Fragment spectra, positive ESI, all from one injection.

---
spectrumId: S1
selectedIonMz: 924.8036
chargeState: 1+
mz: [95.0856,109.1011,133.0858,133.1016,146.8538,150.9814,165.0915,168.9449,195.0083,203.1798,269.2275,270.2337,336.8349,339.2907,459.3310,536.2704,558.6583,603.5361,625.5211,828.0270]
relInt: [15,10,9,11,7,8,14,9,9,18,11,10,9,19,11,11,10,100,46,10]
assignment: ["C7H11+","C8H13+",null,null,null,null,"C10H13O2+",null,null,"C15H23+","C20H29+","C20H30+•",null,"C21H39O3+",null,null,null,"C39H71O4+","C41H69O4+",null]
Annotation: Ion formula probably C59H106NO6+. It comes off at 12.4 min. Energy setting: 35.

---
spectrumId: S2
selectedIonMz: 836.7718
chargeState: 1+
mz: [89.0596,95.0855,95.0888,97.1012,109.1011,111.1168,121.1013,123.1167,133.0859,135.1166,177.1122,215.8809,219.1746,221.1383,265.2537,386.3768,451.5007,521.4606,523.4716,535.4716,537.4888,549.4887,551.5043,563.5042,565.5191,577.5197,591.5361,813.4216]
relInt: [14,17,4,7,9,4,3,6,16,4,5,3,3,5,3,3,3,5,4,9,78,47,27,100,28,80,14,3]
assignment: [null,"C7H11+",null,"C7H13+","C8H13+",null,null,"C9H15+",null,"C10H15+",null,null,null,null,null,null,null,null,"C33H63O4+","C34H63O4+","C34H65O4+","C35H65O4+","C35H67O4+","C36H67O4+","C36H69O4+","C37H69O4+","C38H71O4+",null]
Annotation: Lipid: TG 49:1 (C52H98O6, [M+NH4]+). Only the total of carbons and double bonds is known. It comes off at 12.5 min. Energy setting: 35.

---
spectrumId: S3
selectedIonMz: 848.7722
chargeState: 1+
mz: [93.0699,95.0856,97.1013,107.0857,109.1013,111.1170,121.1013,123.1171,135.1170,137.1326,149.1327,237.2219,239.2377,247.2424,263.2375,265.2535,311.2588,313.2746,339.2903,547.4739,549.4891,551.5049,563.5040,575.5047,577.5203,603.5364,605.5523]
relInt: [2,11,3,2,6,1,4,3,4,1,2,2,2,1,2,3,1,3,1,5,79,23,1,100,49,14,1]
assignment: [null,"C7H11+",null,null,"C8H13+",null,"C9H13+",null,"C10H15+",null,null,null,null,null,null,null,null,null,null,"C35H63O4+","C35H65O4+","C35H67O4+",null,"C37H67O4+","C37H69O4+","C39H71O4+",null]
Annotation: [M+NH4]+ of TG 50:2, C53H98O6 (rule-based lipid annotation). It comes off at 12.5 min. Energy setting: 35.

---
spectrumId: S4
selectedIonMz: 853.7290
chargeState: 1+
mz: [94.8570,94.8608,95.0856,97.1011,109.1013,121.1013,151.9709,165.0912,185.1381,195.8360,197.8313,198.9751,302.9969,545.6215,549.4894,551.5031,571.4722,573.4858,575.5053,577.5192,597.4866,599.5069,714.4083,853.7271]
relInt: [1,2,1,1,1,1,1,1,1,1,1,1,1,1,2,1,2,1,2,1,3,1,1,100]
assignment: [null,null,"C7H11+","C7H13+","C8H13+","C9H13+","C4HNaO5+•","C10H13O2+",null,null,null,null,null,null,"C35H65O4+",null,null,"C35H66NaO4+","C37H67O4+",null,"C37H66NaO4+",null,null,"precursor"]
Annotation: C53H98NaO6+; most likely C53H98O6 as [M+Na]+. No structure assigned. It comes off at 12.5 min. Energy setting: 35.

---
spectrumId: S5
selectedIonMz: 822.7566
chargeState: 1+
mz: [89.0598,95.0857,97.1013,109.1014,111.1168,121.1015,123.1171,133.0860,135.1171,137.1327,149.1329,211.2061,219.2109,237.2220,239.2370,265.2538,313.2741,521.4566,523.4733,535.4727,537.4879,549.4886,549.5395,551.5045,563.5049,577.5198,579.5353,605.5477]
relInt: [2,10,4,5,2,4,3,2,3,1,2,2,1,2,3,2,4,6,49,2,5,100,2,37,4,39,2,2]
assignment: [null,"C7H11+",null,"C8H13+",null,null,null,null,null,null,null,null,null,null,null,null,null,"C33H61O4+","C33H63O4+",null,"C34H65O4+","C35H65O4+",null,"C35H67O4+",null,"C37H69O4+",null,null]
Annotation: triacylglycerol; TG 48:1; C51H96O6; [M+NH4]+. Sum composition; the individual chains are not resolved. It comes off at 12.5 min. Energy setting: 35.

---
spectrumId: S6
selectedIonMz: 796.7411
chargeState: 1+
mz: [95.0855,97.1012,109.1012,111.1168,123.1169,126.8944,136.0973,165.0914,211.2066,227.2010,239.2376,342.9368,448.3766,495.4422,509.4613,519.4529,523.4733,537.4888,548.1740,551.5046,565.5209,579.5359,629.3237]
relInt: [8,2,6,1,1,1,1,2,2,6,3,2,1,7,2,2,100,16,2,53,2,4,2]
assignment: ["C7H11+",null,"C8H13+",null,null,null,null,null,null,"C14H27O2+",null,null,null,"C31H59O4+",null,null,"C33H63O4+","C34H65O4+",null,"C35H67O4+",null,null,null]
Annotation: [M+NH4]+ of TG 46:0, C49H94O6 (rule-based lipid annotation). Only the total of carbons and double bonds is known. It comes off at 12.5 min. Energy setting: 35.

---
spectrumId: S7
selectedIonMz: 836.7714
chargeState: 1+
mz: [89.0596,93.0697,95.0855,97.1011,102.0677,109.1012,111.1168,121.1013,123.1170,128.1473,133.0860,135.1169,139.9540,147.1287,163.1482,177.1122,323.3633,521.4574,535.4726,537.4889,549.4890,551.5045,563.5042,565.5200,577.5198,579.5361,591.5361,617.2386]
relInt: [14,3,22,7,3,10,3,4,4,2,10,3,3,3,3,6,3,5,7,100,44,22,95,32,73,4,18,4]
assignment: [null,null,"C7H11+","C7H13+",null,"C8H13+",null,"C9H13+","C9H15+",null,null,null,null,null,null,null,null,"C33H61O4+","C34H63O4+","C34H65O4+","C35H65O4+","C35H67O4+","C36H67O4+","C36H69O4+","C37H69O4+","C37H71O4+","C38H71O4+",null]
Annotation: triacylglycerol; TG 49:1; C52H98O6; [M+NH4]+. Only the total of carbons and double bonds is known. It comes off at 12.5 min. Energy setting: 35.

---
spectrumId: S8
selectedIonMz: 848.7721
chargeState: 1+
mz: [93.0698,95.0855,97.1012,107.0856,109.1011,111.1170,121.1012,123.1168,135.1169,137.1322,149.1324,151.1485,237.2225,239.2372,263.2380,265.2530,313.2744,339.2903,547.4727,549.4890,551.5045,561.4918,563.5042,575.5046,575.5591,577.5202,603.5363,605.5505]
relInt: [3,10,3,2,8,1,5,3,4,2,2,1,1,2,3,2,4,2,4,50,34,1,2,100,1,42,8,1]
assignment: [null,"C7H11+",null,null,"C8H13+",null,"C9H13+",null,null,null,null,null,null,null,null,null,"C19H37O3+",null,null,"C35H65O4+","C35H67O4+",null,null,"C37H67O4+",null,"C37H69O4+","C39H71O4+",null]
Annotation: [M+NH4]+ of TG 50:2, C53H98O6 (rule-based lipid annotation). Only the total of carbons and double bonds is known. It comes off at 12.5 min. Energy setting: 35.

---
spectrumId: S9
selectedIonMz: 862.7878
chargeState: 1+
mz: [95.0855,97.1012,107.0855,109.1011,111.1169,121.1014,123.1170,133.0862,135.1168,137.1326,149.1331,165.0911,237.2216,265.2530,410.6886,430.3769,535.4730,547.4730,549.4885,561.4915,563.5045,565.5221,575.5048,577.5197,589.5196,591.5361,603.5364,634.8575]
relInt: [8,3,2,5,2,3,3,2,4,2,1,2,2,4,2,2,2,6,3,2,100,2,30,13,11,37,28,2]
assignment: ["C7H11+",null,null,"C8H13+",null,null,null,null,null,null,null,null,null,null,null,null,null,"C35H63O4+",null,null,"C36H67O4+",null,"C37H67O4+","C37H69O4+","C38H69O4+","C38H71O4+","C39H71O4+",null]
Annotation: Level 3: TG 51:2 | C54H100O6 | [M+NH4]+. It comes off at 12.5 min. Energy setting: 35.

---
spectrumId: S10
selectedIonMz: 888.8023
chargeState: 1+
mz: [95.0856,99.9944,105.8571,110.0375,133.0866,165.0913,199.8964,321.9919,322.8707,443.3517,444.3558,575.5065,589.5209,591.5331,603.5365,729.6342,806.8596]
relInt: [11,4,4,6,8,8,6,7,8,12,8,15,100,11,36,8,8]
assignment: ["C7H11+",null,null,null,null,"C10H13O2+",null,null,null,"C29H47O3+",null,null,"C38H69O4+","C38H71O4+","C39H71O4+",null,null]
Annotation: [M+NH4]+ of TG 53:3, C56H102O6 (rule-based lipid annotation). Only the total of carbons and double bonds is known. It comes off at 12.5 min. Energy setting: 35.

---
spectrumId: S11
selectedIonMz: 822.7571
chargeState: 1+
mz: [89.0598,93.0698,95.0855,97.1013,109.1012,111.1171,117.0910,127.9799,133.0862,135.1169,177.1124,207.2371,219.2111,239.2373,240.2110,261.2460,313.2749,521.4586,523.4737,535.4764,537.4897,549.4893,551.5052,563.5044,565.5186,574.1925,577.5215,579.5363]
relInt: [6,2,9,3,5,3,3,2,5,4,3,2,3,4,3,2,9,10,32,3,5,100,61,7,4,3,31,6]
assignment: [null,null,"C7H11+",null,"C8H13+",null,null,null,null,null,null,null,null,"C16H31O+",null,null,"C19H37O3+","C33H61O4+","C33H63O4+",null,"C34H65O4+","C35H65O4+","C35H67O4+","C36H67O4+",null,null,"C37H69O4+","C37H71O4+"]
Annotation: [M+NH4]+ of TG 48:1, C51H96O6 (rule-based lipid annotation). Only the total of carbons and double bonds is known. It comes off at 12.6 min. Energy setting: 35.

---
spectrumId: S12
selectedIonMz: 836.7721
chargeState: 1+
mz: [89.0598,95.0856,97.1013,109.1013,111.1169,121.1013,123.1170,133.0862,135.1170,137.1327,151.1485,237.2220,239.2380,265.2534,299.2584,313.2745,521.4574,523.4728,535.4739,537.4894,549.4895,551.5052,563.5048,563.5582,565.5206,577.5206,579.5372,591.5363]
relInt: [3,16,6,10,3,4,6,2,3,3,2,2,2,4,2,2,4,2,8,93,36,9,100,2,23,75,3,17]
assignment: [null,"C7H11+","C7H13+","C8H13+",null,"C9H13+","C9H15+",null,null,null,null,null,null,null,null,null,"C33H61O4+",null,"C34H63O4+","C34H65O4+","C35H65O4+","C35H67O4+","C36H67O4+",null,"C36H69O4+","C37H69O4+",null,"C38H71O4+"]
Annotation: Level 3: TG 49:1 | C52H98O6 | [M+NH4]+. Only the total of carbons and double bonds is known. It comes off at 12.6 min. Energy setting: 35.

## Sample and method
Species: Homo sapiens
MS platform: Obitrap ID-X Tribrid
Run details: time: 219 days post-mortem; decomposition stage: Skeletonised; clinical group: deceased body donor; method: reversed-phase C18, positive ESI, lipidomics; material: tibial bone
Data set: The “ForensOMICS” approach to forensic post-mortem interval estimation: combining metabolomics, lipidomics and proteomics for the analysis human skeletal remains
